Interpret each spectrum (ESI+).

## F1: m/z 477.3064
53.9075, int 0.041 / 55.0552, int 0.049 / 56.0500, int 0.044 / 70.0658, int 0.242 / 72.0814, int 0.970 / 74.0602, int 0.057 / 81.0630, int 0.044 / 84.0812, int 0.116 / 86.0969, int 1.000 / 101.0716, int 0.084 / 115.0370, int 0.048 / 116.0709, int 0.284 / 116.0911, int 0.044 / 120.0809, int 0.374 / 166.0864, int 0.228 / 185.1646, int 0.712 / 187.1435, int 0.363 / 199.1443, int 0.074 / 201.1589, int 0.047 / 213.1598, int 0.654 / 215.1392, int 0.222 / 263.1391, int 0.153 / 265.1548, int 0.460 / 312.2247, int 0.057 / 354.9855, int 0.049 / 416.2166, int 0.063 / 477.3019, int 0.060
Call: Ion C25H41N4O5+, likely [M+H]+ of C25H40N4O5; structure open. Class: Polypeptides. (p = 0.97). RT = 203 s.
Assigned peaks: 55.0552 C4H7+; 56.0500 C3H6N+; 70.0658 C4H8N+; 72.0814 C4H10N+; 74.0602 C3H8NO+; 84.0812 C5H10N+; 86.0969 C5H12N+; 101.0716 C4H9N2O+; 116.0709 C5H10NO2+; 120.0809 C8H10N+; 166.0864 C9H12NO2+; 185.1646 C10H21N2O+; 187.1435 C9H19N2O2+; 199.1443 C10H19N2O2+; 213.1598 C11H21N2O2+; 215.1392 C10H19N2O3+; 263.1391 C14H19N2O3+; 265.1548 C14H21N2O3+
Structure candidates for C25H40N4O5 [M+H]+, most likely first: CCC(C)C(N)C(=O)NC(C(=O)NC(C(=O)NC(Cc1ccccc1)C(=O)O)C(C)C)C(C)C (in silico), p=19%; CC(C)CC(N)C(=O)NC(C(=O)NC(C(=O)NC(Cc1ccccc1)C(=O)O)C(C)C)C(C)C (in silico), p=3%; none of these, p=78%

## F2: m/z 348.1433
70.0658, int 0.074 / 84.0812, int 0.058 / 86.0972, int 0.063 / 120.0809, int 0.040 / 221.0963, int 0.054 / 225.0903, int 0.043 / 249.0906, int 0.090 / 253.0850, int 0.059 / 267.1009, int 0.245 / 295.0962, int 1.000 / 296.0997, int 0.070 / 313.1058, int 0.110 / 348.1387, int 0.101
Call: Ion C18H22NO6+, likely [M+NH4]+ of C18H18O6; structure open. (p = 0.96). RT = 205 s.
Assigned peaks: 221.0963 C16H13O+ (loss of C2H9NO5); 249.0906 C17H13O2+ (loss of CH9NO4); 295.0962 C18H15O4+ (loss of 2 H2O + NH3)

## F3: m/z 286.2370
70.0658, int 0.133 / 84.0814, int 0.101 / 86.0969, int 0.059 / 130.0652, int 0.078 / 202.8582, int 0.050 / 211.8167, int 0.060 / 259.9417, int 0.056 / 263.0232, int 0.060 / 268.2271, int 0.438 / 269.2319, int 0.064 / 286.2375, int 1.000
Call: Composition C16H32NO3+; not identified further. (p = 1.00). RT = 205 s.
Assigned peaks: 70.0658 C4H8N+; 84.0814 C5H10N+; 86.0969 C5H12N+; 268.2271 C16H30NO2+ (loss of H2O); 286.2375 precursor
Structure candidates for C16H31NO3 [M+H]+, most likely first: 10-hydroxy-11-piperidin-1-ylundecanoic acid, O=C(O)CCCCCCCCC(O)CN1CCCCC1, p=17%; CC1NC(CCCCCCCCCC(=O)O)CCC1O (in silico), p=7%; none of these, p=76%

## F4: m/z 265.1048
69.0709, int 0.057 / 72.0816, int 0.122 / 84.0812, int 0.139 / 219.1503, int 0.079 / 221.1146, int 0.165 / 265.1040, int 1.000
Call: No confident match or formula. RT = 209 s

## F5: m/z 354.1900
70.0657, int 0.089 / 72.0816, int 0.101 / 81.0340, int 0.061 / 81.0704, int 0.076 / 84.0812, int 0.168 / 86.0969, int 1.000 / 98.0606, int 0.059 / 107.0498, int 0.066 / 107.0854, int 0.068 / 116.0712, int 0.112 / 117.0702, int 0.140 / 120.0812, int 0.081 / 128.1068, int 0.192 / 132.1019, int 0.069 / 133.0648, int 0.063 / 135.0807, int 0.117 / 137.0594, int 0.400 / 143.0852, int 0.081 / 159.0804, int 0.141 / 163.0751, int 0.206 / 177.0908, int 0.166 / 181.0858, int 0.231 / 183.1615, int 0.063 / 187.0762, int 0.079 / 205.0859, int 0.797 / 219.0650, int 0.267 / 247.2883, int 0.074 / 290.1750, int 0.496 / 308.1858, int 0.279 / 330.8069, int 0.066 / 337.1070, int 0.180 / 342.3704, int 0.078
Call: Ion C18H28NO6+, likely [M+H]+ of C18H27NO6; structure open. Class: Carboxylic acids and derivatives. (p = 0.89). RT = 211 s.
Assigned peaks: 70.0657 C4H8N+; 72.0816 C4H10N+; 81.0340 C5H5O+; 81.0704 C6H9+; 84.0812 C5H10N+; 86.0969 C5H12N+; 98.0606 C5H8NO+; 107.0498 C7H7O+; 107.0854 C8H11+; 116.0712 C5H10NO2+; 117.0702 C9H9+; 120.0812 C8H10N+; 128.1068 C7H14NO+; 132.1019 C6H14NO2+; 133.0648 C9H9O+; 135.0807 C9H11O+; 137.0594 C8H9O2+; 143.0852 C11H11+; 159.0804 C11H11O+ (loss of C7H17NO5); 163.0751 C10H11O2+ (loss of C8H17NO4); 177.0908 C11H13O2+ (loss of C7H15NO4); 181.0858 C10H13O3+ (loss of C8H15NO3); 187.0762 C12H11O2+ (loss of C6H17NO4); 205.0859 C12H13O3+ (loss of C6H15NO3); 290.1750 C17H24NO3+ (loss of CH2O2 + H2O); 308.1858 C17H26NO4+ (loss of CH2O2)
Structure candidates for C18H27NO6 [M+H]+, most likely first: CCC(C)C(NC(=O)CC1CCC(=O)C1CC=CCC(=O)O)C(=O)O, p=47%; none of these, p=53%

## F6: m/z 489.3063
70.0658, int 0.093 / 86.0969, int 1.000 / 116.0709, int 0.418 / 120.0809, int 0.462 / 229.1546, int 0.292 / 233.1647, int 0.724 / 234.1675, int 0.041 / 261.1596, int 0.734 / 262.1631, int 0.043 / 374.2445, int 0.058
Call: Ion C26H41N4O5+, likely [M+H]+ of C26H40N4O5; structure open. Class: Polypeptides. (p = 1.00). RT = 212 s.
Assigned peaks: 70.0658 C4H8N+; 86.0969 C5H12N+; 116.0709 C5H10NO2+; 120.0809 C8H10N+; 229.1546 C11H21N2O3+; 233.1647 C14H21N2O+; 261.1596 C15H21N2O2+; 374.2445 C21H32N3O3+ (loss of C5H9NO2)
Structure candidates for C26H40N4O5 [M+H]+, most likely first: CCC(C)C(N)C(=O)NC(Cc1ccccc1)C(=O)NC(C(=O)N1CCCC1C(=O)O)C(C)CC (in silico), p=9%; CCC(C)C(N)C(=O)NC(Cc1ccccc1)C(=O)NC(CC(C)C)C(=O)N1CCCC1C(=O)O (in silico), p=3%; CCC(C)C(NC(=O)C(Cc1ccccc1)NC(=O)C(N)CC(C)C)C(=O)N1CCCC1C(=O)O (in silico), p=3%; none of these, p=85%

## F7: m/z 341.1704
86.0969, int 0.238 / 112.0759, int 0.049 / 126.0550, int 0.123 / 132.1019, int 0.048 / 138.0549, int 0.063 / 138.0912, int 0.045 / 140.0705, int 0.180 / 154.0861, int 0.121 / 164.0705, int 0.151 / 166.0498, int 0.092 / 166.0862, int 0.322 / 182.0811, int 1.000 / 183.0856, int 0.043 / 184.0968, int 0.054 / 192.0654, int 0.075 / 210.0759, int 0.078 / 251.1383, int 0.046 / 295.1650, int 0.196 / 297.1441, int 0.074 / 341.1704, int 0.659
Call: Composition C16H25N2O6+; not identified further. Class: Carboxylic acids and derivatives. (p = 0.99). RT = 212 s.
Assigned peaks: 86.0969 C5H12N+; 112.0759 C6H10NO+; 126.0550 C6H8NO2+; 132.1019 C6H14NO2+; 138.0549 C7H8NO2+; 138.0912 C8H12NO+; 140.0705 C7H10NO2+; 154.0861 C8H12NO2+ (loss of C8H13NO4); 164.0705 C9H10NO2+ (loss of C7H15NO4); 166.0498 C8H8NO3+ (loss of C8H17NO3); 166.0862 C9H12NO2+ (loss of C7H13NO4); 182.0811 C9H12NO3+ (loss of C7H13NO3); 184.0968 C9H14NO3+ (loss of C7H11NO3); 192.0654 C10H10NO3+ (loss of C6H15NO3); 210.0759 C10H12NO4+ (loss of C6H13NO2); 295.1650 C15H23N2O4+ (loss of CH2O2); 297.1441 C14H21N2O5+ (loss of C2H4O); 341.1704 precursor

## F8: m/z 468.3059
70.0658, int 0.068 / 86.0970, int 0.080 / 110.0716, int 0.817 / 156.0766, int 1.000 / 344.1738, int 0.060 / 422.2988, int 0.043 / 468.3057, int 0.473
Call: Ion C24H42N3O6+, likely [M+H]+ of C24H41N3O6; structure open. Class: Carboxylic acids and derivatives. (p = 0.94). RT = 217 s.
Assigned peaks: 70.0658 C4H8N+; 86.0970 C5H12N+; 110.0716 C5H8N3+; 156.0766 C6H10N3O2+; 468.3057 precursor

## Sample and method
Source: Rattus norvegicus
Instrument: Q Exactive
Study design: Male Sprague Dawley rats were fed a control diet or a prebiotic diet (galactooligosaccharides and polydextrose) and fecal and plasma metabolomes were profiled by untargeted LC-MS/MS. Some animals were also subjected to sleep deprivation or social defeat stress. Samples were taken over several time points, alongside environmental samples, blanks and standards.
This injection: latitude and longitude as deposited: 42.06 N, 87.67 W; strain: Sprague Dawley; extract: methanol-water methanol-water (1:1); material: feces; method: C18 reverse phase, positive mode, Q Exactive; treatment: prebiotic diet (GOS and polydextrose); time: time point 1
Title: ONR Primary - Stool and Plasma
